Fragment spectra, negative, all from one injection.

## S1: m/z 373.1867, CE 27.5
very strong, > 50 %: 59.0138 [C2H3O2-] | medium, 5–20 %: 71.0138 [C3H3O2-] | weak, ≤ 5 %: 73.0295 85.0296 89.0245 101.0244 113.0243 181.0141 [C8H5O5-] 211.0608 331.1768
C18H29O8-; most likely C18H30O8 as [M-H]-. No structure assigned.

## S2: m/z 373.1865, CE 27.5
very strong, > 50 %: 59.0138 [C2H3O2-] | medium, 5–20 %: 71.0138 [C3H3O2-] 73.0294 [C3H5O2-] 101.0244 [C4H5O3-] | weak, ≤ 5 %: 61.9883 85.0295 89.0246 113.0244 183.1023 [C10H15O3-] 209.0455 331.1759
C18H29O8-; most likely C18H30O8 as [M-H]-. No structure assigned.

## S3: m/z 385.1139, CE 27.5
very strong, > 50 %: 93.0346 [C6H5O-] 137.0245 [C7H5O3-] | strong, 20–50 %: 59.0138 [C2H3O2-] | medium, 5–20 %: 71.0138 [C3H3O2-] 73.0295 [C3H5O2-] 85.0295 [C4H5O2-] 89.0246 [C3H5O3-] 101.0243 [C4H5O3-] 113.0246 [C5H5O3-] 119.0353 [C4H7O4-] 119.0502 [C8H7O-] 180.0787 181.0870 [C10H13O3-] 209.0277 281.1028 [C14H17O6-] 299.1138 [C14H19O7-] | weak, ≤ 5 %: 83.0139 [C4H3O2-] 94.0381 135.0453 136.0535 137.9870 138.0285 161.0451 162.0680 163.0406 163.0762 164.0484 208.0381 223.0605 253.0175 276.3140 325.1293 328.8300 333.8063 341.1261 342.7740
C17H21O10- fits the precursor and fragments; [M-H]- of C17H22O10. Structure not assigned.

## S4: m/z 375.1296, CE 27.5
very strong, > 50 %: 85.0295 [C4H5O2-] | strong, 20–50 %: 191.0198 [C6H7O7-] | medium, 5–20 %: 57.0345 [C3H5O-] 59.0139 [C2H3O2-] 129.0194 [C5H5O4-] 147.0299 [C5H7O5-] 375.1295 [C16H23O10- precursor] | weak, ≤ 5 %: 55.0187 71.0138 86.0328
C16H23O10-; most likely C16H24O10 as [M-H]-. No structure assigned.

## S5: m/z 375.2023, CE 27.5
very strong, > 50 %: 375.2022 [C18H31O8- precursor] | strong, 20–50 %: 213.1495 [C12H21O3-] | medium, 5–20 %: 59.0138 [C2H3O2-] 71.0138 [C3H3O2-] 85.0295 [C4H5O2-] 101.0244 [C4H5O3-] | weak, ≤ 5 %: 55.0187 [C3H3O-] 57.0345 58.0060 61.9882 72.9931 73.0295 [C3H5O2-] 83.0138 [C4H3O2-] 87.0088 [C3H3O3-] 89.0244 [C3H5O3-] 95.0139 99.0088 113.0244 [C5H5O3-] 119.0348 [C4H7O4-] 191.0554 195.1389 [C12H19O2-] 214.1527 315.1828 [C16H27O6-] 333.1914
C18H31O8-; most likely C18H32O8 as [M-H]-. No structure assigned.

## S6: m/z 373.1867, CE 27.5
very strong, > 50 %: 59.0138 [C2H3O2-] | medium, 5–20 %: 71.0138 [C3H3O2-] 73.0294 [C3H5O2-] 101.0243 [C4H5O3-] 161.0455 [C6H9O5-] | weak, ≤ 5 %: 83.0139 85.0294 [C4H5O2-] 89.0244 [C3H5O3-] 113.0245 [C5H5O3-] 119.0348 197.1186 241.1078 331.1766 [C16H27O7-]
C18H29O8-; most likely C18H30O8 as [M-H]-. No structure assigned.

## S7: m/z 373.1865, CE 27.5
very strong, > 50 %: 59.0138 [C2H3O2-] | medium, 5–20 %: 71.0138 [C3H3O2-] 181.0143 [C8H5O5-] 211.0609 [C10H11O5-] | weak, ≤ 5 %: 73.0294 [C3H5O2-] 85.0295 89.0244 [C3H5O3-] 101.0244 [C4H5O3-] 113.0244 149.0455 195.0298 196.0371 197.1182 241.1081
C18H29O8-; most likely C18H30O8 as [M-H]-. No structure assigned.

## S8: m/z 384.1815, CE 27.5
very strong, > 50 %: 59.0138 [C2H3O2-] | medium, 5–20 %: 61.9882 240.1040 [C15H14NO2-] | weak, ≤ 5 %: 85.0293 [C4H5O2-] 120.0455 [C7H6NO-] 195.1089 281.7005
C22H26NO5-; most likely C22H27NO5 as [M-H]-. No structure assigned.

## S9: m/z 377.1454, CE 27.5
very strong, > 50 %: 85.0295 [C4H5O2-] | strong, 20–50 %: 191.0198 [C6H7O7-] | medium, 5–20 %: 57.0345 [C3H5O-] 59.0139 [C2H3O2-] 71.0139 [C3H3O2-] 73.0294 [C3H5O2-] 129.0195 [C5H5O4-] 147.0301 [C5H7O5-] 215.1287 [C11H19O4-] 377.1435 [C16H25O10- precursor] | weak, ≤ 5 %: 55.0188 75.0088 83.0139 86.0329 89.0245 101.0248 [C4H5O3-] 111.0088 173.0090 185.1178 197.1186 335.2073
C16H25O10-; most likely C16H26O10 as [M-H]-. No structure assigned.

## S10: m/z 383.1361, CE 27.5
very strong, > 50 %: 179.0715 [C10H11O3-] | strong, 20–50 %: 57.0345 [C3H5O-] 121.0297 [C7H5O2-] | medium, 5–20 %: 59.0138 [C2H3O2-] 87.0088 [C3H3O3-] 180.0749 221.0668 [C8H13O7-] | weak, ≤ 5 %: 71.0139 85.0295 93.0347 97.0296 109.0299 115.0401 135.0452 159.0300 167.0351 179.0368 311.0775 [C14H15O8-]
C18H23O9-; most likely C18H24O9 as [M-H]-. No structure assigned. Class: Organooxygen compounds.

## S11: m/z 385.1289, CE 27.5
very strong, > 50 %: 385.1291 [C21H21O7- precursor] | strong, 20–50 %: 121.0296 [C7H5O2-] 136.0166 [C7H4O3-•] | medium, 5–20 %: 108.0217 [C6H4O2-•] 137.0249 [C7H5O3-] 151.0400 [C8H7O3-] 187.0402 [C11H7O3-] 202.0634 [C12H10O3-•] 370.1059 [C20H18O7-•] | weak, ≤ 5 %: 59.0137 [C2H3O2-] 61.9883 69.0346 [C4H5O-] 93.0347 [C6H5O-] 109.0295 [C6H5O2-] 122.0381 [C7H6O2-•] 123.0089 123.0452 [C7H7O2-] 135.0453 [C8H7O2-] 143.0501 [C10H7O-] 147.0452 [C9H7O2-] 159.0448 [C10H7O2-] 161.0242 [C9H5O3-] 162.0321 [C9H6O3-•] 163.0397 [C9H7O3-] 165.0192 [C8H5O4-] 175.0403 [C10H7O3-] 176.0475 [C10H8O3-•] 177.0558 [C10H9O3-] 189.0558 [C11H9O3-] 205.0502 [C11H9O4-] 220.0734 235.0983 [C13H15O4-] 327.0862 342.1097 356.1250 357.1338
Ion formula C21H21O7-; adduct and structure open. Class: Furanoid lignans.

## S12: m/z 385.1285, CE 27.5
very strong, > 50 %: 385.1292 [C21H21O7- precursor] | strong, 20–50 %: 108.0217 [C6H4O2-•] 121.0296 [C7H5O2-] | medium, 5–20 %: 84.0217 109.0299 [C6H5O2-] 136.0166 [C7H4O3-•] 137.0246 [C7H5O3-] 147.0452 [C9H7O2-] 161.0608 [C10H9O2-] 162.0686 [C10H10O2-•] 163.0400 [C9H7O3-] 165.0194 [C8H5O4-] 175.0400 [C10H7O3-] 189.0557 [C11H9O3-] 190.0635 [C11H10O3-•] 191.0350 [C10H7O4-] 191.0711 [C11H11O3-] 219.0661 [C12H11O4-] 235.0975 [C13H15O4-] 327.1232 355.1184 [C20H19O6-] 356.1259 | weak, ≤ 5 %: 93.0346 [C6H5O-] 119.0506 [C8H7O-] 131.0504 [C9H7O-] 135.0453 [C8H7O2-] 149.0245 [C8H5O3-] 150.0322 [C8H6O3-•] 161.0244 [C9H5O3-] 162.0325 [C9H6O3-•] 163.0766 [C10H11O2-] 176.0477 [C10H8O3-•] 204.0426 [C11H8O4-•] 205.0867 [C12H13O3-] 220.0731 357.1328
C21H21O7-; most likely C21H22O7 as [M-H]-. No structure assigned. Class: Furanoid lignans.

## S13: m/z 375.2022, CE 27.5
very strong, > 50 %: 375.2021 [C18H31O8- precursor] | strong, 20–50 %: 59.0138 [C2H3O2-] 71.0138 [C3H3O2-] 89.0244 [C3H5O3-] | medium, 5–20 %: 85.0295 [C4H5O2-] 101.0244 [C4H5O3-] 113.0245 [C5H5O3-] 119.0350 [C4H7O4-] 195.1388 [C12H19O2-] | weak, ≤ 5 %: 55.0188 57.0344 58.0059 72.9931 [C2HO3-] 73.0295 83.0135 95.0140 99.0090 183.1390 196.1425 213.1494 [C12H21O3-]
C18H31O8-; most likely C18H32O8 as [M-H]-. No structure assigned.
Structure candidates for C18H32O8 [M-H]-, most likely first: O=C(O)CCCCCCCC=CCCOC1OC(CO)C(O)C(O)C1O (25%) | none of these (75%)

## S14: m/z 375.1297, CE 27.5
very strong, > 50 %: 85.0295 [C4H5O2-] | strong, 20–50 %: 191.0197 [C6H7O7-] | medium, 5–20 %: 57.0345 [C3H5O-] 59.0138 [C2H3O2-] 129.0195 [C5H5O4-] 147.0299 [C5H7O5-] 375.1301 [C16H23O10- precursor] | weak, ≤ 5 %: 55.0188 71.0139 75.0087 83.0140 84.0216 86.0329 111.0088 [C5H3O3-] 173.0091
C16H23O10-; most likely C16H24O10 as [M-H]-. No structure assigned.

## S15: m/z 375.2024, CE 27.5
very strong, > 50 %: 59.0138 [C2H3O2-] | medium, 5–20 %: 71.0138 [C3H3O2-] 85.0295 [C4H5O2-] 101.0244 [C4H5O3-] 111.0089 [C5H3O3-] 333.1914 | weak, ≤ 5 %: 57.0345 73.0294 89.0245 113.0244 129.0193 161.0453 173.0090 185.1188 191.0202 243.1234
Ion formula C18H31O8-; adduct and structure open.

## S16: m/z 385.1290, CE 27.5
very strong, > 50 %: 355.0821 [C19H15O7-] 370.1055 [C20H18O7-•] | strong, 20–50 %: 385.1293 [C21H21O7- precursor] | medium, 5–20 %: 133.0295 [C8H5O2-] 149.0243 [C8H5O3-] 177.0193 [C9H5O4-] 327.0860 356.0856 371.1098 | weak, ≤ 5 %: 59.0138 61.9884 85.0295 107.0502 109.0297 121.0294 [C7H5O2-] 137.0248 146.0401 159.0452 161.0608 166.0269 175.0400 177.0555 205.0507 [C11H9O4-] 283.0986
C21H21O7-; most likely C21H22O7 as [M-H]-. No structure assigned.

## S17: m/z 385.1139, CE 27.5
very strong, > 50 %: 119.0502 [C8H7O-] 163.0400 [C9H7O3-] | strong, 20–50 %: 85.0295 [C4H5O2-] | medium, 5–20 %: 59.0137 [C2H3O2-] 191.0198 [C6H7O7-] | weak, ≤ 5 %: 57.0344 120.0536 129.0196 164.0432 209.0303
Ion formula C17H21O10-; adduct and structure open.
Structure candidates for C15H18O8 [M+CH3COO]-, most likely first: O=C(O)C=Cc1ccc(OC2OC(CO)C(O)C(O)C2O)cc1 (17%) | O=C(O)C=Cc1ccccc1OC1OC(CO)C(O)C(O)C1O (10%) | none of these (73%)

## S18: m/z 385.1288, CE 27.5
very strong, > 50 %: 385.1291 [C21H21O7- precursor] | strong, 20–50 %: 108.0217 [C6H4O2-•] 121.0296 [C7H5O2-] | medium, 5–20 %: 84.0216 109.0300 [C6H5O2-] 136.0167 [C7H4O3-•] 137.0244 [C7H5O3-] 147.0451 [C9H7O2-] 150.0322 [C8H6O3-•] 161.0605 [C10H9O2-] 162.0687 [C10H10O2-•] 165.0195 [C8H5O4-] 175.0400 [C10H7O3-] 189.0557 [C11H9O3-] 190.0633 [C11H10O3-•] 191.0351 [C10H7O4-] 191.0712 [C11H11O3-] 219.0661 [C12H11O4-] 235.0977 [C13H15O4-] 355.1186 [C20H19O6-] 356.1259 | weak, ≤ 5 %: 93.0347 [C6H5O-] 122.0384 [C7H6O2-•] 135.0451 [C8H7O2-] 149.0245 [C8H5O3-] 161.0242 [C9H5O3-] 162.0317 [C9H6O3-•] 163.0400 [C9H7O3-] 163.0766 [C10H11O2-] 176.0479 [C10H8O3-•] 187.0397 [C11H7O3-] 204.0424 [C11H8O4-•] 205.0866 [C12H13O3-] 220.0734 327.1233 357.1306
C21H21O7-; most likely C21H22O7 as [M-H]-. No structure assigned. Class: Furanoid lignans.

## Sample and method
Source given for the study: Zanthoxylum armatum
Instrument: Q Exactive
Study: Reference metabolome of Zanthoxylum armatum, several tissues, redundant spectra removed
